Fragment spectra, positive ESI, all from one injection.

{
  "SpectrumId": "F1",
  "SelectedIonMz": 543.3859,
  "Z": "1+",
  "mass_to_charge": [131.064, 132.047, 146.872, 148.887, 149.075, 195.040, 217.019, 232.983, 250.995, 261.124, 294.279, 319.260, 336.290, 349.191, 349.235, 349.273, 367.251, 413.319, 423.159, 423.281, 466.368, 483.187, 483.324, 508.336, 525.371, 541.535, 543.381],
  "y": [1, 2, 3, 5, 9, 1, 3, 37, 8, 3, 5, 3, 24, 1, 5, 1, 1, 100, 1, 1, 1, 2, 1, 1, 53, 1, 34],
  "annotation": ["", "", "", "", "C5H13N2OS+", "", "", "", "", "", "C19H36NO+", "", "C21H38NO2+", "", "", "", "", "", "", "", "", "", "", "", "C29H53N2O4S+ (loss of H2O)", "", "C29H55N2O5S+ (precursor)"]
}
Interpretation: Likely formula C29H54N2O5S ([M+H]+, ion C29H55N2O5S+). Class: Fatty Acyls. It comes off at 3.4 min.
Structure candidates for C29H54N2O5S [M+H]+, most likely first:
- CCCCCCCCC=CCCCCCCCC(=O)SCCNC(=O)CCNC(=O)C(O)C(C)(C)CO (in silico) 17%
- not listed 83%

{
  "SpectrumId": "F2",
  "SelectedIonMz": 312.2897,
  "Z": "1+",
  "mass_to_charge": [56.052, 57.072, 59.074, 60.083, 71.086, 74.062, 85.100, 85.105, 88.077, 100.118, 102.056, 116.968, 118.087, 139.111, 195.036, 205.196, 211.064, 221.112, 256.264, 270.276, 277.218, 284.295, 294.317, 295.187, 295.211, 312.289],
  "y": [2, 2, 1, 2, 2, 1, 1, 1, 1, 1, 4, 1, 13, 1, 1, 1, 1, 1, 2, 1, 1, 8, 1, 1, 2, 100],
  "annotation": ["", "", "", "", "C5H11+", "", "", "", "C4H10NO+", "", "", "", "C5H12NO2+", "C9H15O+", "", "", "", "", "C16H34NO+ (loss of C3H4O)", "", "", "C18H38NO+ (loss of CO)", "", "", "", "C19H38NO2+ (precursor)"]
}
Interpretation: Ion formula C19H38NO2+; adduct and structure open. It comes off at 3.8 min.

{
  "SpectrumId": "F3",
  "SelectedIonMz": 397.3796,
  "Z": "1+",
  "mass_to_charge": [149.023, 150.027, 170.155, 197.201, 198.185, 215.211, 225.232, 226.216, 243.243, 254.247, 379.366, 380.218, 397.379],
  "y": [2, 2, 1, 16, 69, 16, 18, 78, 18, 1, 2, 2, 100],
  "annotation": ["", "", "", "C12H25N2+", "C12H24NO+", "C12H27N2O+", "C14H29N2+", "C14H28NO+", "C14H31N2O+", "", "", "", "C24H49N2O2+ (precursor)"]
}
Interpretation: Likely formula C24H48N2O2 ([M+H]+, ion C24H49N2O2+). It comes off at 3.4 min.
Structure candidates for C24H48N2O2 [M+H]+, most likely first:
- CCCCCCCCCCCC(=O)NCCNC(=O)CCCCCCCCC (in silico) 21%
- not listed 79%

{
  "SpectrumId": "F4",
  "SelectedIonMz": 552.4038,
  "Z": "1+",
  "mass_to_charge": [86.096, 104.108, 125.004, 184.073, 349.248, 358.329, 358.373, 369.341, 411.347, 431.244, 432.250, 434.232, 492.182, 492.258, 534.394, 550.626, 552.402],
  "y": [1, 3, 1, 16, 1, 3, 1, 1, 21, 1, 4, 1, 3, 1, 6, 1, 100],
  "annotation": ["", "C5H14NO+", "", "C5H15NO4P+", "", "", "", "", "C25H47O4+", "", "", "", "", "", "C28H57NO6P+ (loss of H2O)", "", "C28H59NO7P+ (precursor)"]
}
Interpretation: Fragments are those of a lysophosphatidylcholine. Mass fits LPC 20:0, C28H58NO7P, as [M+H]+. It comes off at 3.5 min.

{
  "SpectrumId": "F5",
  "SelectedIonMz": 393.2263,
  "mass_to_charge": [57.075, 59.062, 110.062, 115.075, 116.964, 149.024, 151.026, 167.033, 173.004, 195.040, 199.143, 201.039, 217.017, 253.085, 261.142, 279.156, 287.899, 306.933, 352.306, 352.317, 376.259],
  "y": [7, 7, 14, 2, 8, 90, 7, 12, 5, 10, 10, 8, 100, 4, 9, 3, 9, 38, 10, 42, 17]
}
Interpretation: Not annotated. It comes off at 3.2 min.

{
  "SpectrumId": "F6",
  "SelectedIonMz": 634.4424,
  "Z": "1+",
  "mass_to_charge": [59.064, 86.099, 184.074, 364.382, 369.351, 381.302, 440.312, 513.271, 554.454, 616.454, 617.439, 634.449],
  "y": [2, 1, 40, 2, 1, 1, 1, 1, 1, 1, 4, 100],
  "annotation": ["", "", "C5H15NO4P+", "", "", "", "", "", "", "", "", "C33H65NO8P+ (precursor)"]
}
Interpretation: [M+H]+ of PC 25:1, C33H64NO8P (rule-based lipid annotation). It comes off at 3.7 min.

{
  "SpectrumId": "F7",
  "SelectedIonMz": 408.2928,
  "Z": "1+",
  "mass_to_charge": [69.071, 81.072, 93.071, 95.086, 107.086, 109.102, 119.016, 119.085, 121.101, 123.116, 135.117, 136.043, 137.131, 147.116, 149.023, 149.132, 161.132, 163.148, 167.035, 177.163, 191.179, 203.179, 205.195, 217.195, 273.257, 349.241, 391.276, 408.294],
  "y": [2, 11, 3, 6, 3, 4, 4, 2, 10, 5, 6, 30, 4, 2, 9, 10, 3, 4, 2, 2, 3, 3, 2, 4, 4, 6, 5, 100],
  "annotation": ["", "", "C7H9+", "C7H11+", "C8H11+", "C8H13+", "C4H7O2S+", "C9H11+", "C9H13+", "C9H15+", "C10H15+", "C4H10NO2S+", "", "", "", "C11H17+", "C12H17+", "C12H19+", "", "", "C14H23+", "C15H23+", "C15H25+", "C16H25+", "C20H33+", "", "", "C24H42NO2S+ (precursor)"]
}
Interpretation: Likely formula C24H41NO2S ([M+H]+, ion C24H42NO2S+). Class: Prenol lipids. It comes off at 3.5 min.
Structure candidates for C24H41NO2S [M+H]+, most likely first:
- COC(=O)C(N)CSCC=C(C)CCC=C(C)CCC=C(C)CCC=C(C)C 33%
- COC(=O)C(CS)NCC=C(C)CCC=C(C)CCC=C(C)CCC=C(C)C 5%
- COC(=O)C(N)CSC(C=C(C)CCC=C(C)C)CC=C(C)CCC=C(C)C 3%
- not listed 59%

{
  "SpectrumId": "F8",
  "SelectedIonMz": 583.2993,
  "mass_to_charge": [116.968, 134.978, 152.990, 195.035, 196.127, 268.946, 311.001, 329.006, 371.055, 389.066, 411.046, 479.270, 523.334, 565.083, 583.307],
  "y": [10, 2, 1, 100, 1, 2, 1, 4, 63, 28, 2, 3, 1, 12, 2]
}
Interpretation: No confident match or formula. It comes off at 3.8 min.

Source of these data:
Source: Homo sapiens
Method: positive mode QTOF
Strain: Huh-7
Material: cultured liver cells
Title: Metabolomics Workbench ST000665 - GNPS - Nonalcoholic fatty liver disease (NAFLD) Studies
Tags: Metabolomics Workbench, ST000665, MS analysis
Accession: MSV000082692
